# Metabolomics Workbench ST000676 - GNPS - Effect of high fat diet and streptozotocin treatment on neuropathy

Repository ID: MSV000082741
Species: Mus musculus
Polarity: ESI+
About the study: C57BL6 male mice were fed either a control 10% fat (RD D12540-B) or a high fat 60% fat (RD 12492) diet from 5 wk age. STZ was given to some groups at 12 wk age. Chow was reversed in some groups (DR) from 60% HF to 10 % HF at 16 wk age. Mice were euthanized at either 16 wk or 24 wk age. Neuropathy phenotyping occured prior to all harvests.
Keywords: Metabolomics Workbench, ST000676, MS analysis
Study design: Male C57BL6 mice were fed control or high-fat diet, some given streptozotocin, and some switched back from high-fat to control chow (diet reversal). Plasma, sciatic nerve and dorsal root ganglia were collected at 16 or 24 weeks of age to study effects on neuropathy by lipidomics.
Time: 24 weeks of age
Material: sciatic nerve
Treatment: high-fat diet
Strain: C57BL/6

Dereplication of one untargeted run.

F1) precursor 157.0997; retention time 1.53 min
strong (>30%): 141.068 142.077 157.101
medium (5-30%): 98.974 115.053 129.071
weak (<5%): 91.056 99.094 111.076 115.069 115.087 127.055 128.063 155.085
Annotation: Ion formula C12H13+; adduct and structure open. May be an in-source fragment. (p = 0.97).
Assigned peaks: 115.053 C9H7+ | 129.071 C10H9+ | 142.077 C11H10+• | 157.101 C12H13+ precursor

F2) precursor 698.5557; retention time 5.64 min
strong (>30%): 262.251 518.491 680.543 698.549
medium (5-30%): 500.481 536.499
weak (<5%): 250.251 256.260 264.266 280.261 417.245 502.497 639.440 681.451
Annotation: C40H75NO8, [M+H]+: HexCer 18:2;O2/16:0 or an isomer (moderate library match). Double-bond positions are not determined.
Assigned peaks: 262.251 C18H32N+ | 500.481 C34H62NO+ | 502.497 C34H64NO+ | 680.543 C40H74NO7+ | 698.549 C40H76NO8+ precursor

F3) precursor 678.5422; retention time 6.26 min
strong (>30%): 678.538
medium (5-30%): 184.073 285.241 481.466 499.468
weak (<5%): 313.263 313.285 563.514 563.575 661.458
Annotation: ether phosphatidylcholine; PC O-29:0; C37H76NO7P; [M+H]+.
Assigned peaks: 184.073 C5H15NO4P+ | 285.241 C17H33O3+ | 481.466 C34H59N+• | 563.514 C33H72O4P+ | 678.538 C37H77NO7P+ precursor

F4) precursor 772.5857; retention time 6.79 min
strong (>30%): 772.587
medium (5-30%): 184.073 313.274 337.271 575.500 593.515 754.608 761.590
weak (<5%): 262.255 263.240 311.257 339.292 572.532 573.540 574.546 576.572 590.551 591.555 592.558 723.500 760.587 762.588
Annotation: The ion is best explained as C43H83NO8P+.
Assigned peaks: 184.073 C5H15NO4P+ | 311.257 C19H35O3+ | 313.274 C19H37O3+ | 573.540 C42H69+ | 575.500 C37H67O4+ | 593.515 C37H69O5+ | 772.587 C43H83NO8P+ precursor

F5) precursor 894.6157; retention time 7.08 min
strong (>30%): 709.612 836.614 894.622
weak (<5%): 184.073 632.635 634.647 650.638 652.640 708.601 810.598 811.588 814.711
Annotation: Fragments are those of a phosphatidylserine. Mass fits PS 44:5, C50H88NO10P, as [M+H]+.
Assigned peaks: 836.614 C48H87NO8P+ | 894.622 C50H89NO10P+ precursor

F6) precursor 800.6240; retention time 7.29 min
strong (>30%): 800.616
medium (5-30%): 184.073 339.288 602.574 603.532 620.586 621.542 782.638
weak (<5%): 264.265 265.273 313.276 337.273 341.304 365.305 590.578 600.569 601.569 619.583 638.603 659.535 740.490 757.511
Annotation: The ion is best explained as C45H86NO10+.
Assigned peaks: 184.073 C9H12O4+• | 337.273 C21H37O3+ | 339.288 C21H39O3+ | 341.304 C21H41O3+ | 365.305 C23H41O3+ | 601.569 C44H73+ | 602.574 C36H76NO5+ | 603.532 C39H71O4+ | 619.583 C44H75O+ | 620.586 C44H76O+• | 621.542 C39H73O5+ | 638.603 C44H78O2+• | 800.616 C45H86NO10+ precursor

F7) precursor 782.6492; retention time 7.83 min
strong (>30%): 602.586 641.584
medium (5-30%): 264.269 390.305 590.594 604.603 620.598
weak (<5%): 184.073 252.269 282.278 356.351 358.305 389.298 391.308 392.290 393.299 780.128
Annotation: C46H88NO8+; most likely C46H87NO8 as [M+H]+. No structure assigned. (p = 0.96).
Assigned peaks: 264.269 C18H34N+ | 602.586 C40H76NO2+ | 604.603 C40H78NO2+ | 620.598 C40H78NO3+ | 641.584 C43H77O3+

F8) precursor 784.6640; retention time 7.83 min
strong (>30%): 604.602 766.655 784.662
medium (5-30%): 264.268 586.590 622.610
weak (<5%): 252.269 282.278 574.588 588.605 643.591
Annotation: Ion formula C46H90NO8+; adduct and structure open. (p = 1.00).
Assigned peaks: 264.268 C18H34N+ | 586.590 C40H76NO+ | 604.602 C40H78NO2+ | 622.610 C40H80NO3+ | 766.655 C46H88NO7+ | 784.662 C46H90NO8+ precursor

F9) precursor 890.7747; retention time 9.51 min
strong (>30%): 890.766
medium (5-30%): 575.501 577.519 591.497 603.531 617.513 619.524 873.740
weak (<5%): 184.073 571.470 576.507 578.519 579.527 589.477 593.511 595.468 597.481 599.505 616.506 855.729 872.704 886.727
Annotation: Precursor ion composition C55H104NO7+; no structure assigned.
Assigned peaks: 575.501 C37H67O4+ | 577.519 C37H69O4+ | 591.497 C37H67O5+ | 593.511 C37H69O5+ | 603.531 C39H71O4+ | 617.513 C39H69O5+

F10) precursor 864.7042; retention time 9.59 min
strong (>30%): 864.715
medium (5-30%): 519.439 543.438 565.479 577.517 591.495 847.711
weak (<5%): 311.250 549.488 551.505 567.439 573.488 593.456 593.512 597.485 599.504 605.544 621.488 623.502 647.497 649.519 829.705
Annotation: [M+NH4]+ of TG 52:8, C55H90O6 (rule-based lipid annotation).
Assigned peaks: 519.439 C33H59O4+ | 543.438 C35H59O4+ | 549.488 C35H65O4+ | 551.505 C35H67O4+ | 565.479 C35H65O5+ | 567.439 C37H59O4+ | 573.488 C37H65O4+ | 577.517 C37H69O4+ | 591.495 C37H67O5+ | 593.456 C39H61O4+ | 597.485 C39H65O4+ | 599.504 C39H67O4+ | 621.488 C41H65O4+ | 623.502 C41H67O4+ | 649.519 C43H69O4+ | 864.715 C55H94NO6+ precursor

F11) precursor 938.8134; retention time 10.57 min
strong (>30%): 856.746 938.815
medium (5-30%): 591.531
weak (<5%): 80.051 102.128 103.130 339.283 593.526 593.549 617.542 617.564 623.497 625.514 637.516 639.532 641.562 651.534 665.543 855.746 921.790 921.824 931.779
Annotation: triacylglycerol; TG 57:6; C60H104O6; [M+NH4]+.
Assigned peaks: 102.128 C6H16N+ | 591.531 C38H71O4+ | 593.549 C38H73O4+ | 617.564 C44H73O+ | 637.516 C42H69O4+ | 639.532 C42H71O4+ | 651.534 C43H71O4+ | 855.746 C55H99O6+ | 856.746 C55H100O6+• | 921.790 C60H105O6+ | 938.815 C60H108NO6+ precursor

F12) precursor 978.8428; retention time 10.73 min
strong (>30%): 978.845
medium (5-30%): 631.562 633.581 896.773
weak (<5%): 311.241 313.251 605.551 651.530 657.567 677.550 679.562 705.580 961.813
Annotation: Ion formula C63H112NO6+; adduct and structure open. (p = 0.96).
Assigned peaks: 313.251 C22H33O+ | 605.551 C39H73O4+ | 631.562 C41H75O4+ | 633.581 C41H77O4+ | 677.550 C45H73O4+ | 679.562 C45H75O4+ | 705.580 C47H77O4+ | 896.773 C57H102NO6+ | 978.845 C63H112NO6+ precursor

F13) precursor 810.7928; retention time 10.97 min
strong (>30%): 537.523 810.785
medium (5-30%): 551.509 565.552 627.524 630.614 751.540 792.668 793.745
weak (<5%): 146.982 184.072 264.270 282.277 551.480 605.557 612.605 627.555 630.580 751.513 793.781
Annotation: C51H104NO5+; most likely C51H100O5 as [M+NH4]+. No structure assigned. (p = 0.93).
Assigned peaks: 537.523 C35H69O3+ | 565.552 C37H73O3+ | 810.785 C51H104NO5+ precursor

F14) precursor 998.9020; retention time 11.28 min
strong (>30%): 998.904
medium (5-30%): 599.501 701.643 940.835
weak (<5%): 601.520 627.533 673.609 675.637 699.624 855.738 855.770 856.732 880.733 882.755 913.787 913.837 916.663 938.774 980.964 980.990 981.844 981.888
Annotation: Ion formula C64H120NO6+; adduct and structure open. (p = 0.99).
Assigned peaks: 599.501 C39H67O4+ | 601.520 C39H69O4+ | 627.533 C41H71O4+ | 673.609 C44H81O4+ | 699.624 C46H83O4+ | 701.643 C46H85O4+ | 855.738 C55H99O6+ | 913.837 C63H109O3+ | 940.835 C60H110NO6+ | 981.888 C64H117O6+ | 998.904 C64H120NO6+ precursor

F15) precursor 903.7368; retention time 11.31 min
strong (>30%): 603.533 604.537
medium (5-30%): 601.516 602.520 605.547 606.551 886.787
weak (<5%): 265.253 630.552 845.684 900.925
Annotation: Tentative composition C57H100NaO6+.

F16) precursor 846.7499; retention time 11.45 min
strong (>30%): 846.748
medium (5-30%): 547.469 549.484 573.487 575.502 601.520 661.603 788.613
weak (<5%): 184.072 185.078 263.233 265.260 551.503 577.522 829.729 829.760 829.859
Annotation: Ion formula C53H100NO6+; adduct and structure open. (p = 0.99).
Assigned peaks: 184.072 C9H12O4+• | 547.469 C35H63O4+ | 549.484 C35H65O4+ | 573.487 C37H65O4+ | 575.502 C37H67O4+ | 601.520 C39H69O4+ | 661.603 C42H79NO4+• | 829.729 C53H97O6+ | 846.748 C53H100NO6+ precursor
